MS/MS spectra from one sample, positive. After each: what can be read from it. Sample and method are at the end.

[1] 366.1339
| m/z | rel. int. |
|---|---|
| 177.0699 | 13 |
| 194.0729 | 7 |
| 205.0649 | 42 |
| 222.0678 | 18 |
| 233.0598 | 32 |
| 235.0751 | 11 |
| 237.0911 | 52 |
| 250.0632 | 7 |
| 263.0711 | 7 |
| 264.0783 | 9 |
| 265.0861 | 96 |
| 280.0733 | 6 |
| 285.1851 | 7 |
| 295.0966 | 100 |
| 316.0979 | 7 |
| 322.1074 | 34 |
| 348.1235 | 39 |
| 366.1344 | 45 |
Ion C21H20NO5+, likely [M+H]+ of C21H19NO5; structure open. Collision energy 27.5.
Peaks: 366.1344 C21H20NO5+ (precursor); 348.1235 C21H18NO4+ (H2O lost); 322.1074 C19H16NO4+ (C2H4O lost); 316.0979 C20H14NO3+ (CH6O2 lost); 295.0966 C18H15O4+ (C3H5NO lost); 265.0861 C17H13O3+; 263.0711 C17H11O3+; 237.0911 C16H13O2+; 235.0751 C16H11O2+; 233.0598 C16H9O2+; 222.0678 C15H10O2+•; 205.0649 C15H9O+; 177.0699 C14H9+

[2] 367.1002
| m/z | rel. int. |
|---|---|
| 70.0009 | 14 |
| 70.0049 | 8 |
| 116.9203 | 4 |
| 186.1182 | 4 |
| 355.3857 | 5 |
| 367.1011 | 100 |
No annotation. Collision energy 27.5.

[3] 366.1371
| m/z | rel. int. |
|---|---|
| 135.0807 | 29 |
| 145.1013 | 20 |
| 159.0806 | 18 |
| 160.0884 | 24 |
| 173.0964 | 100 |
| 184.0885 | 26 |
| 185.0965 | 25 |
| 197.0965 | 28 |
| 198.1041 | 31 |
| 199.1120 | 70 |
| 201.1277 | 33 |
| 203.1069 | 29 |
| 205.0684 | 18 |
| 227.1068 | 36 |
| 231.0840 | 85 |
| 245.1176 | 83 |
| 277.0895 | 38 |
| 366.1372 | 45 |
Ion C18H24NO5S+, likely [M+H]+ of C18H23NO5S; structure open. Collision energy 27.5.
Chance of each structure for C18H23NO5S [M+H]+: CC1=C2C3OC(=O)C(CSCC(N)C(=O)O)C3CCC2(C)C=CC1=O (in silico): 13%; other: 87%
Peaks: 366.1372 C18H24NO5S+ (precursor); 277.0895 C15H17O3S+ (C3H7NO2 lost); 245.1176 C15H17O3+; 231.0840 C14H15OS+; 227.1068 C15H15O2+; 205.0684 C12H13OS+; 203.1069 C13H15O2+; 201.1277 C14H17O+; 199.1120 C14H15O+; 198.1041 C14H14O+•; 197.0965 C14H13O+; 185.0965 C13H13O+; 184.0885 C13H12O+•; 173.0964 C12H13O+; 160.0884 C11H12O+•; 159.0806 C11H11O+; 145.1013 C11H13+; 135.0807 C9H11O+

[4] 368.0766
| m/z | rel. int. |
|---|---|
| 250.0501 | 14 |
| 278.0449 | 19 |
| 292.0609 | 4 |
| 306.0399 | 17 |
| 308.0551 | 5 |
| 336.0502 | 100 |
Formula only (level 4): ion C19H14NO7+; adduct uncertain. Collision energy 27.5.
Peaks: 336.0502 C18H10NO6+ (CH4O lost); 308.0551 C17H10NO5+ (C2H4O2 lost); 292.0609 C17H10NO4+ (C2H4O3 lost); 250.0501 C15H8NO3+

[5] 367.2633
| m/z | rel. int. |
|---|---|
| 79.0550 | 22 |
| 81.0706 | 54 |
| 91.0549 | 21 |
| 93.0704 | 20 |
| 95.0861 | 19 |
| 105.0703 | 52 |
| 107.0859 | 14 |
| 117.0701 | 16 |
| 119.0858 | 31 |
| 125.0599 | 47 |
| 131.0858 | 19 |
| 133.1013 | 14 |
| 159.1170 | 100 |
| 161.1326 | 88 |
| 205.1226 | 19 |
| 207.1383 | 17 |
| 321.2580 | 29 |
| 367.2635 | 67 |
The ion is C25H35O2+. Collision energy 27.5.
Peaks: 367.2635 C25H35O2+ (precursor); 321.2580 C24H33+ (CH2O2 lost); 207.1383 C13H19O2+; 205.1226 C13H17O2+; 161.1326 C12H17+; 159.1170 C12H15+; 133.1013 C10H13+; 131.0858 C10H11+; 125.0599 C7H9O2+; 119.0858 C9H11+; 117.0701 C9H9+; 107.0859 C8H11+; 105.0703 C8H9+; 95.0861 C7H11+; 93.0704 C7H9+; 91.0549 C7H7+; 81.0706 C6H9+; 79.0550 C6H7+

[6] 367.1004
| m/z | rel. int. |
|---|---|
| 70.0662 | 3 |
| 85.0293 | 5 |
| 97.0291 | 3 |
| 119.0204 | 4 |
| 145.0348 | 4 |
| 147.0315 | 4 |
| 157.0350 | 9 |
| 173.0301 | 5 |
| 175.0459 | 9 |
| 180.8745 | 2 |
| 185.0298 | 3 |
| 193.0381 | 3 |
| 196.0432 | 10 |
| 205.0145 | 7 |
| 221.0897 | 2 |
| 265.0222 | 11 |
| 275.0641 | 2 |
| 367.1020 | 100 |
No annotation. Collision energy 27.5.

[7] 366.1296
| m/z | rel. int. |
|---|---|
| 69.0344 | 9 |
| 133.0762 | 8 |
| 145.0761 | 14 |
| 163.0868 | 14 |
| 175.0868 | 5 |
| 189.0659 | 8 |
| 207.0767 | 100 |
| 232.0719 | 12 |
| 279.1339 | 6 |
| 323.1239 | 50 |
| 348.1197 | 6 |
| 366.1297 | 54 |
Ion C16H20N3O7+, likely [M+H]+ of C16H19N3O7; structure open. Collision energy 27.5.
Peaks: 366.1297 C16H20N3O7+ (precursor); 348.1197 C16H18N3O6+ (H2O lost); 323.1239 C15H19N2O6+ (HNCO lost); 279.1339 C14H19N2O4+ (C2HNO3 lost); 232.0719 C11H10N3O3+; 207.0767 C10H11N2O3+; 189.0659 C10H9N2O2+; 175.0868 C10H11N2O+; 163.0868 C9H11N2O+; 145.0761 C9H9N2+; 133.0762 C8H9N2+; 69.0344 C4H5O+

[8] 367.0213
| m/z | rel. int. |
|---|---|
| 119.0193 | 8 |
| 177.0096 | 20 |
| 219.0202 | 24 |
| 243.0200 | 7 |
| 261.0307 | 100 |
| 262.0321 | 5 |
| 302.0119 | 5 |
Unknown. Collision energy 27.5.

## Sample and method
Study organism: Laurus nobilis
Mass spectrometer: Q Exactive
Study: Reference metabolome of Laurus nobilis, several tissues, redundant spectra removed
